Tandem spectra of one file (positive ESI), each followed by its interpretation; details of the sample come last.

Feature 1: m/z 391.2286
above 50% of base peak | 177.086 / 207.098 [C8H11N6O+] / 283.151 [C13H21N3O4+•]
15-50% | 359.204
below 15% | 178.086 / 195.097 / 208.101 / 253.141 / 284.153 / 301.163 / 329.197 / 360.204 / 377.211 [C14H29N6O6+ (loss of CH2)] / 389.185
Level 2: Hexa(methoxymethyl)melamine | C15H30N6O6 | [M+H]+ | COCN(COC)c1nc(N(COC)COC)nc(N(COC)COC)n1. RT 5.4 min.

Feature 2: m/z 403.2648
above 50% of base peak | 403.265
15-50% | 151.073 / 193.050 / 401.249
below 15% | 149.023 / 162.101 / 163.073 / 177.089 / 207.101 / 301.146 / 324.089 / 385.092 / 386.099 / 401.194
No annotation. RT 5.4 min.

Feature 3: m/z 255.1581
above 50% of base peak | 195.137 [C12H19O2+ (loss of C2H4O2)] / 255.158 [precursor]
15-50% | 208.170
below 15% | 109.096 / 111.085 / 135.114 / 137.093 / 139.075 [C8H11O2+] / 149.133 / 152.106 / 191.140 / 193.157 [C13H21O+ (loss of CH2O3)] / 196.140 / 237.149
Ion formula C14H23O4+; adduct and structure open. RT 5.8 min.

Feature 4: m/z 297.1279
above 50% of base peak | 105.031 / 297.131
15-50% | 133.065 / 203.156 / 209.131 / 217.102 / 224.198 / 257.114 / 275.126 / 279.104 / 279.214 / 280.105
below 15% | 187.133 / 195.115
No annotation. RT 5.8 min.

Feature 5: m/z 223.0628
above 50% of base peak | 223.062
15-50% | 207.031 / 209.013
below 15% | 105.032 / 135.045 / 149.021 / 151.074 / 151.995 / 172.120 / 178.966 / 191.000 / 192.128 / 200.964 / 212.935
Unassigned. RT 5.9 min.

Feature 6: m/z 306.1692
above 50% of base peak | 289.142 [C17H21O4+ (loss of NH3)]
15-50% | 211.108 / 227.143 / 229.120 [C15H17O2+ (loss of C2H7NO2)] / 290.145
below 15% | 155.142 [C10H19O+] / 159.060 / 168.092 [C13H12+•] / 169.049 / 183.082 / 183.114 / 185.133 / 199.144 / 263.109
Ion formula C17H24NO4+; adduct and structure open. RT 6.2 min.

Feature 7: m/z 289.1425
above 50% of base peak | 185.131 [C14H17+] / 229.120 [C15H17O2+ (loss of C2H4O2)] / 289.142 [precursor]
15-50% | 143.083
below 15% | 91.052 / 157.098 / 171.078 [C12H11O+] / 186.136 / 211.111 [C15H15O+ (loss of C2H6O3)] / 225.129 / 227.142 [C16H19O+ (loss of CH2O3)] / 230.128 [C15H18O2+•] / 253.124 / 271.129
Ion formula C17H21O4+; adduct and structure open. RT 6.2 min.

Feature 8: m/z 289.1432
above 50% of base peak | 229.120 [C15H17O2+ (loss of C2H4O2)] / 289.143 [precursor]
15-50% | 185.132 [C14H17+] / 271.129
below 15% | 91.053 [C7H7+] / 143.085 [C11H11+] / 169.047 / 211.110 [C15H15O+ (loss of C2H6O3)] / 225.126 [C16H17O+ (loss of CH2O2 + H2O)] / 227.143 / 230.125 / 242.157 / 243.137 [C16H19O2+ (loss of CH2O2)] / 253.120 [C17H17O2+ (loss of 2 H2O)]
Ion formula C17H21O4+; adduct and structure open. RT 6.2 min.

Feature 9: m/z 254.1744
above 50% of base peak | 208.168 [C13H22NO+ (loss of CH2O2)]
15-50% | 177.088 / 237.086 / 237.147 [C14H21O3+ (loss of NH3)] / 254.171 [precursor]
below 15% | 81.066 / 105.069 [C8H9+] / 117.069 [C9H9+] / 127.082 / 181.097 / 191.967 / 199.091 / 209.095 / 239.082
Ion formula C14H24NO3+; adduct and structure open. RT 6.3 min.

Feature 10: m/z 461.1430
above 50% of base peak | 207.063 [C11H11O4+] / 237.075 [C12H13O5+]
15-50% | 149.022 [C8H5O3+] / 163.037 [C9H7O3+] / 193.049 [C10H9O4+] / 417.117 / 443.138
below 15% | 164.038 / 177.085 / 208.067 / 238.077 / 418.125 / 429.120 / 459.288
Ion C23H25O10+, likely [M+H]+ of C23H24O10; structure open. Likely class: Carboxylic acids and derivatives. RT 6.4 min.
Candidates for C23H24O10 [M+H]+, with the chance of each: COC(=O)c1ccc(C(=O)OCCOCCOC(=O)c2ccc(C(=O)OCCO)cc2)cc1 (in silico): 12%; COCCOC(=O)c1ccc(C(=O)OCCOC(=O)c2ccc(C(=O)OCCO)cc2)cc1: 4%; other: 84%

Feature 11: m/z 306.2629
above 50% of base peak | 145.121 [C8H17O2+]
15-50% | 289.139 / 289.235 [C16H33O4+ (loss of NH3)]
below 15% | 97.100 [C7H13+] / 117.093 / 123.074 / 129.091 / 133.063 / 146.124 / 173.151 [C10H21O2+] / 231.170 / 289.179 / 290.149 / 306.264 [precursor]
Ion formula C16H36NO4+; adduct and structure open. RT 6.5 min.

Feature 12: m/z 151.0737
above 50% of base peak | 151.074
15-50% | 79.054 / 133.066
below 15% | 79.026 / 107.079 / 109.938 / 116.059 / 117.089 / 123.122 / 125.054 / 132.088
No confident match or formula. RT 7.1 min.

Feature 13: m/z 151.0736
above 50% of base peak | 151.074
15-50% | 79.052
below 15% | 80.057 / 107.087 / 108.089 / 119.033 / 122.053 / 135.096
No confident match or formula. RT 7.1 min.

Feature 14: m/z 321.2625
above 50% of base peak | 195.122 [C8H19O5+]
15-50% | 89.058 / 133.085 / 321.262 [precursor]
below 15% | 85.099 / 107.070 / 127.147 [C9H19+] / 134.087 / 151.095 [C6H15O4+] / 177.110 / 196.124 / 215.199
Ion C17H37O5+, likely [M+H]+ of C17H36O5; structure open. Likely class: Organooxygen compounds. RT 7.4 min.
Candidates for C17H36O5 [M+H]+, with the chance of each: 2-[2-[2-(2-nonoxyethoxy)ethoxy]ethoxy]ethanol, CCCCCCCCCOCCOCCOCCOCCO: 30%; 2-[2-[2-[2-(2-methyloctoxy)ethoxy]ethoxy]ethoxy]ethanol, CCCCCCC(C)COCCOCCOCCOCCO: 4%; other: 66%

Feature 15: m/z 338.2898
above 50% of base peak | 195.121 [C8H19O5+] / 321.263 [C17H37O5+ (loss of NH3)]
15-50% | 89.057 / 133.084 / 151.096 [C6H15O4+] / 277.236 [C15H33O4+ (loss of C2H7NO)] / 322.268
below 15% | 85.102 [C6H13+] / 90.061 / 177.108 / 196.127 / 259.226 / 278.241 / 336.282
Ion formula C17H40NO5+; adduct and structure open. Another ion of the same compound would help confirm this. RT 7.5 min.

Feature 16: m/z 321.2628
above 50% of base peak | 195.122 [C8H19O5+]
15-50% | 89.058 / 133.084 / 321.262 [precursor]
below 15% | 85.099 / 90.062 / 107.069 [C4H11O3+] / 127.147 / 151.094 / 177.110 / 196.124
Ion C17H37O5+, likely [M+H]+ of C17H36O5; structure open. Likely class: Organooxygen compounds. RT 7.5 min.
Candidates for C17H36O5 [M+H]+, with the chance of each: 2-[2-[2-(2-nonoxyethoxy)ethoxy]ethoxy]ethanol, CCCCCCCCCOCCOCCOCCOCCO: 30%; 2-[2-[2-[2-(2-methyloctoxy)ethoxy]ethoxy]ethoxy]ethanol, CCCCCCC(C)COCCOCCOCCOCCO: 4%; other: 66%

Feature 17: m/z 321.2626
above 50% of base peak | 195.122 [C8H19O5+] / 321.263 [precursor]
15-50% | 89.058 / 133.084
below 15% | 85.100 [C6H13+] / 107.069 [C4H11O3+] / 127.147 [C9H19+] / 134.086 / 151.094 [C6H15O4+] / 171.173 [C11H23O+] / 177.111 / 196.126 / 215.200 [C13H27O2+] / 259.226
Ion C17H37O5+, likely [M+H]+ of C17H36O5; structure open. Likely class: Organooxygen compounds. RT 7.5 min.
Candidates for C17H36O5 [M+H]+, with the chance of each: 2-[2-[2-(2-nonoxyethoxy)ethoxy]ethoxy]ethanol, CCCCCCCCCOCCOCCOCCOCCO: 49%; 2-[2-[2-[2-(7-methyloctoxy)ethoxy]ethoxy]ethoxy]ethanol, CC(C)CCCCCCOCCOCCOCCOCCO: 4%; 2-[2-[2-[2-(2-methyloctoxy)ethoxy]ethoxy]ethoxy]ethanol, CCCCCCC(C)COCCOCCOCCOCCO: 4%; 2-[2-[2-[2-(3-methyloctoxy)ethoxy]ethoxy]ethoxy]ethanol, CCCCCC(C)CCOCCOCCOCCOCCO: 4%; 2-[2-[2-[2-(6-methyloctoxy)ethoxy]ethoxy]ethoxy]ethanol, CCC(C)CCCCCOCCOCCOCCOCCO: 3%; other: 36%

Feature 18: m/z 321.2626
above 50% of base peak | 195.122 [C8H19O5+] / 321.262 [precursor]
15-50% | 89.058 / 133.084
below 15% | 85.100 [C6H13+] / 90.061 / 107.069 [C4H11O3+] / 127.147 [C9H19+] / 151.095 [C6H15O4+] / 171.173 [C11H23O+] / 177.111 / 196.125 / 215.200 [C13H27O2+] / 259.223
Ion C17H37O5+, likely [M+H]+ of C17H36O5; structure open. Likely class: Organooxygen compounds. RT 7.5 min.
Candidates for C17H36O5 [M+H]+, with the chance of each: 2-[2-[2-(2-nonoxyethoxy)ethoxy]ethoxy]ethanol, CCCCCCCCCOCCOCCOCCOCCO: 49%; 2-[2-[2-[2-(7-methyloctoxy)ethoxy]ethoxy]ethoxy]ethanol, CC(C)CCCCCCOCCOCCOCCOCCO: 4%; 2-[2-[2-[2-(2-methyloctoxy)ethoxy]ethoxy]ethoxy]ethanol, CCCCCCC(C)COCCOCCOCCOCCO: 4%; 2-[2-[2-[2-(3-methyloctoxy)ethoxy]ethoxy]ethoxy]ethanol, CCCCCC(C)CCOCCOCCOCCOCCO: 4%; 2-[2-[2-[2-(6-methyloctoxy)ethoxy]ethoxy]ethoxy]ethanol, CCC(C)CCCCCOCCOCCOCCOCCO: 3%; other: 36%

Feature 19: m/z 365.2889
above 50% of base peak | 239.148 [C10H23O6+] / 365.289 [precursor]
15-50% | 89.058 [C4H9O2+] / 133.085 [C6H13O3+]
below 15% | 85.099 / 127.146 / 134.089 / 151.095 [C6H15O4+] / 177.112 [C8H17O4+] / 195.121 / 215.198 / 221.136 / 240.151 / 345.207
Ion C19H41O6+, likely [M+H]+ of C19H40O6; structure open. Likely class: Organooxygen compounds. RT 7.5 min.
Candidates for C19H40O6 [M+H]+, with the chance of each: 3,6,9,12,15-Pentaoxatetracosan-1-ol, CCCCCCCCCOCCOCCOCCOCCOCCO: 48%; CC(C)CCCCCCOCCOCCOCCOCCOCCO: 6%; CCCCCC(C)CCOCCOCCOCCOCCOCCO: 4%; CCCCCCC(C)COCCOCCOCCOCCOCCO: 4%; other: 38%

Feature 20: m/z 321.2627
above 50% of base peak | 195.121 [C8H19O5+] / 321.263 [precursor]
15-50% | 89.058 / 133.084
below 15% | 85.100 [C6H13+] / 90.061 / 107.068 / 127.146 [C9H19+] / 151.095 [C6H15O4+] / 171.173 [C11H23O+] / 177.111 / 196.125 / 215.199 [C13H27O2+] / 259.225
Ion C17H37O5+, likely [M+H]+ of C17H36O5; structure open. RT 7.5 min.
Candidates for C17H36O5 [M+H]+, with the chance of each: 2-[2-[2-(2-nonoxyethoxy)ethoxy]ethoxy]ethanol, CCCCCCCCCOCCOCCOCCOCCO: 49%; 2-[2-[2-[2-(7-methyloctoxy)ethoxy]ethoxy]ethoxy]ethanol, CC(C)CCCCCCOCCOCCOCCOCCO: 4%; 2-[2-[2-[2-(2-methyloctoxy)ethoxy]ethoxy]ethoxy]ethanol, CCCCCCC(C)COCCOCCOCCOCCO: 4%; 2-[2-[2-[2-(3-methyloctoxy)ethoxy]ethoxy]ethoxy]ethanol, CCCCCC(C)CCOCCOCCOCCOCCO: 4%; 2-[2-[2-[2-(6-methyloctoxy)ethoxy]ethoxy]ethoxy]ethanol, CCC(C)CCCCCOCCOCCOCCOCCO: 3%; other: 36%

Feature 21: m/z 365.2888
above 50% of base peak | 89.058 / 133.084 [C6H13O3+] / 239.148 [C10H23O6+] / 365.289 [precursor]
15-50% | 177.111 [C8H17O4+]
below 15% | 85.100 [C6H13+] / 127.147 [C9H19+] / 151.095 [C6H15O4+] / 171.173 [C11H23O+] / 195.122 [C8H19O5+] / 215.199 [C13H27O2+] / 240.152 / 259.226 [C15H31O3+] / 345.206
Ion C19H41O6+, likely [M+H]+ of C19H40O6; structure open. Likely class: Organooxygen compounds. RT 7.5 min.
Candidates for C19H40O6 [M+H]+, with the chance of each: 3,6,9,12,15-Pentaoxatetracosan-1-ol, CCCCCCCCCOCCOCCOCCOCCOCCO: 48%; CC(C)CCCCCCOCCOCCOCCOCCOCCO: 6%; CCCCCC(C)CCOCCOCCOCCOCCOCCO: 4%; CCCCCCC(C)COCCOCCOCCOCCOCCO: 4%; other: 38%

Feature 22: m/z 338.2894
above 50% of base peak | 321.263 [C17H37O5+ (loss of NH3)]
15-50% | 89.058 / 195.121 [C8H19O5+] / 322.266
below 15% | 85.099 / 133.085 / 171.174 / 177.111 / 196.125 / 323.267 / 338.292
Ion C17H40NO5+, likely [M+NH4]+ of C17H36O5; structure open. Likely class: Organooxygen compounds. RT 7.5 min.
Candidates for C17H36O5 [M+NH4]+, with the chance of each: 2-[2-[2-(2-nonoxyethoxy)ethoxy]ethoxy]ethanol, CCCCCCCCCOCCOCCOCCOCCO: 16%; 2-[2-[2-[2-(7-methyloctoxy)ethoxy]ethoxy]ethoxy]ethanol, CC(C)CCCCCCOCCOCCOCCOCCO: 6%; other: 78%

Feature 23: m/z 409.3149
above 50% of base peak | 89.058 [C4H9O2+] / 133.084 [C6H13O3+] / 283.173 [C12H27O7+] / 409.315 [precursor]
15-50% | 177.111 [C8H17O4+]
below 15% | 85.099 / 127.147 [C9H19+] / 171.173 [C11H23O+] / 195.123 / 215.200 / 221.136 [C10H21O5+] / 239.146 [C10H23O6+] / 259.224 [C15H31O3+] / 284.178
Ion C21H45O7+, likely [M+H]+ of C21H44O7; structure open. Likely class: Organooxygen compounds. RT 7.5 min.
Candidates for C21H44O7 [M+H]+, with the chance of each: CCCCCCCCCOCCOCCOCCOCCOCCOCCO: 12%; other: 88%

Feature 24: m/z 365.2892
above 50% of base peak | 365.289 [precursor]
15-50% | 89.058 [C4H9O2+] / 133.084 [C6H13O3+] / 177.111 [C8H17O4+] / 239.148 [C10H23O6+]
below 15% | 85.099 / 127.147 [C9H19+] / 151.095 [C6H15O4+] / 171.173 [C11H23O+] / 195.122 [C8H19O5+] / 215.200 [C13H27O2+] / 221.137 [C10H21O5+] / 240.152 / 259.226 [C15H31O3+]
Ion C19H41O6+, likely [M+H]+ of C19H40O6; structure open. Likely class: Organooxygen compounds. RT 7.6 min.
Candidates for C19H40O6 [M+H]+, with the chance of each: 3,6,9,12,15-Pentaoxatetracosan-1-ol, CCCCCCCCCOCCOCCOCCOCCOCCO: 48%; CC(C)CCCCCCOCCOCCOCCOCCOCCO: 6%; CCCCCC(C)CCOCCOCCOCCOCCOCCO: 4%; CCCCCCC(C)COCCOCCOCCOCCOCCO: 4%; other: 38%

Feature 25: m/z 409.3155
above 50% of base peak | 89.058 [C4H9O2+] / 133.085 [C6H13O3+] / 283.174 [C12H27O7+] / 409.315 [precursor]
15-50% | 177.111 [C8H17O4+] / 215.201
below 15% | 85.099 / 127.147 [C9H19+] / 171.174 [C11H23O+] / 195.120 [C8H19O5+] / 221.137 [C10H21O5+] / 239.148 / 259.226 [C15H31O3+] / 284.177
Ion C21H45O7+, likely [M+H]+ of C21H44O7; structure open. Likely class: Organooxygen compounds. RT 7.6 min.
Candidates for C21H44O7 [M+H]+, with the chance of each: CCCCCCCCCOCCOCCOCCOCCOCCOCCO: 49%; other: 51%

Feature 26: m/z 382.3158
above 50% of base peak | 365.289 [C19H41O6+ (loss of NH3)]
15-50% | 89.058 / 366.293
below 15% | 85.099 / 133.084 / 171.174 / 177.110 [C8H17O4+] / 215.199 / 239.148 [C10H23O6+] / 367.297 / 382.315 [precursor]
Ion formula C19H44NO6+; adduct and structure open. Another ion of the same compound would help confirm this. RT 7.6 min.

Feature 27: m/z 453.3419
above 50% of base peak | 89.058 / 133.084 [C6H13O3+] / 327.201 [C14H31O8+] / 453.342 [precursor]
15-50% | 177.111 [C8H17O4+] / 221.137 [C10H21O5+]
below 15% | 85.099 / 117.089 / 127.146 / 215.200 [C13H27O2+] / 239.146 [C10H23O6+] / 259.226 / 283.174 [C12H27O7+] / 328.207
Ion C23H49O8+, likely [M+H]+ of C23H48O8; structure open. RT 7.6 min.
Candidates for C23H48O8 [M+H]+, with the chance of each: CCCCCCCCCOCCOCCOCCOCCOCCOCCOCCO: 27%; other: 73%

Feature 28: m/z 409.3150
above 50% of base peak | 409.315 [precursor]
15-50% | 89.058 [C4H9O2+] / 133.084 [C6H13O3+] / 177.111 [C8H17O4+] / 215.200 [C13H27O2+] / 283.174 [C12H27O7+]
below 15% | 85.099 / 127.146 / 171.173 [C11H23O+] / 195.121 [C8H19O5+] / 221.138 [C10H21O5+] / 239.148 [C10H23O6+] / 259.226 [C15H31O3+] / 284.177
Ion C21H45O7+, likely [M+H]+ of C21H44O7; structure open. Likely class: Organooxygen compounds. RT 7.6 min.
Candidates for C21H44O7 [M+H]+, with the chance of each: CCCCCCCCCOCCOCCOCCOCCOCCOCCO: 49%; other: 51%

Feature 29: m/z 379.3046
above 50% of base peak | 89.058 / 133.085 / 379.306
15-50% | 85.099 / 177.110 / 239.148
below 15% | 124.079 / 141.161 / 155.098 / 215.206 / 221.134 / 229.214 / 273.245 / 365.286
No annotation. RT 7.9 min.

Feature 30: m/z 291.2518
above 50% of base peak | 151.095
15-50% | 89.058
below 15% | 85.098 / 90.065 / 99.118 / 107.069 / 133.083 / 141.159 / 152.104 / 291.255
Unknown. RT 7.9 min.

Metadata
Source given for the study: Sediment community
Acquired on: maXis
Extract: ethyl acetate
Method: maXis
Material: sediment extract
Title: Standards and Controls Relating to Belizean Sediment Metabolome Analysis
